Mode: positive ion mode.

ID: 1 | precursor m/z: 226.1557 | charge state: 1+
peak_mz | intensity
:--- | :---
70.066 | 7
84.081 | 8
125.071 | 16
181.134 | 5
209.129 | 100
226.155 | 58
Ion C11H20N3O2+, likely [M+H]+ of C11H19N3O2; structure open. Class: Carboxylic acids and derivatives. RT 0.7 min.
Chance of each structure for C11H19N3O2 [M+H]+: NCCCCC1NC(=O)C2CCCN2C1=O (0.30); other (0.70)

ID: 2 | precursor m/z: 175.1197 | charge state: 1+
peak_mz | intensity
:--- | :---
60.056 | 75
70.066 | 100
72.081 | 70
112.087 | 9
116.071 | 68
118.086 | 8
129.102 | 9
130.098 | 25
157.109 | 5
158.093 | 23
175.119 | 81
Level 2: Arginine | C6H14N4O2 | [M+H]+ | C(CCC(N)C(=O)O)NC(=N)N A positional isomer or stereoisomer could give the same spectrum. Class: Organic acids and derivatives > Carboxylic acids and derivatives. RT 0.7 min.

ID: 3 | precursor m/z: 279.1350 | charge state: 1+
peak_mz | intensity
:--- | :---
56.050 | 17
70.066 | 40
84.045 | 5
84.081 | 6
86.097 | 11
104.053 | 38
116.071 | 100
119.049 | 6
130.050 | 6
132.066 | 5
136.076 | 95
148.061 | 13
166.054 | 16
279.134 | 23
tyrosyl-proline, NC(Cc1ccc(O)cc1)C(=O)N1CCCC1C(=O)O or a close isomer (C14H18N2O4, [M+H]+). Class: Carboxylic acids and derivatives. RT 0.7 min.
Chance of each structure for C14H18N2O4 [M+H]+: tyrosyl-proline, NC(Cc1ccc(O)cc1)C(=O)N1CCCC1C(=O)O (0.91); other (0.09)

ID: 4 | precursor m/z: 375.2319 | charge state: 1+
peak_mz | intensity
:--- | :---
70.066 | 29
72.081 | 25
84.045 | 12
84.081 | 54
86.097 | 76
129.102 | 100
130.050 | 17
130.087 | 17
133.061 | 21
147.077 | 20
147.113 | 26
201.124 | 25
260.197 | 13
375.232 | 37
Formula C18H34N2O4S ([M+H]+), rings plus double bonds: 3. No structure assigned. RT 0.7 min.

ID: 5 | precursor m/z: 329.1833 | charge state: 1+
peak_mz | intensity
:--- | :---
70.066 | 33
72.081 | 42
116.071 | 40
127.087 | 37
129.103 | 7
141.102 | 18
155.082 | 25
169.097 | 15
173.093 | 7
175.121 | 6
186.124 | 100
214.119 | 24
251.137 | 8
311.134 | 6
Ion C14H25N4O5+, likely [M+H]+ of C14H24N4O5; structure open. Class: Carboxylic acids and derivatives. RT 0.8 min.
Chance of each structure for C14H24N4O5 [M+H]+: Asn-Val-Pro, CC(C)C(NC(=O)C(N)CC(N)=O)C(=O)N1CCCC1C(=O)O (0.35); other (0.65)

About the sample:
Sample origin: Bacteroides thetaiotaomicron
Acquired on: Q Exactive
Preparation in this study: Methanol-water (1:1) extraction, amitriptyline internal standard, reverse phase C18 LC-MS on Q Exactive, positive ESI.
Extract: methanol-water (1:1)
Treatment: IQ
Strain: VPI-5482
Dose: 100 uL
Material: culture supernatant
Medium: diluted BHI
Method: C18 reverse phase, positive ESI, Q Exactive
Time: 24 h
Setting: anaerobic
Study: Bacteroides thetaiotaomicron
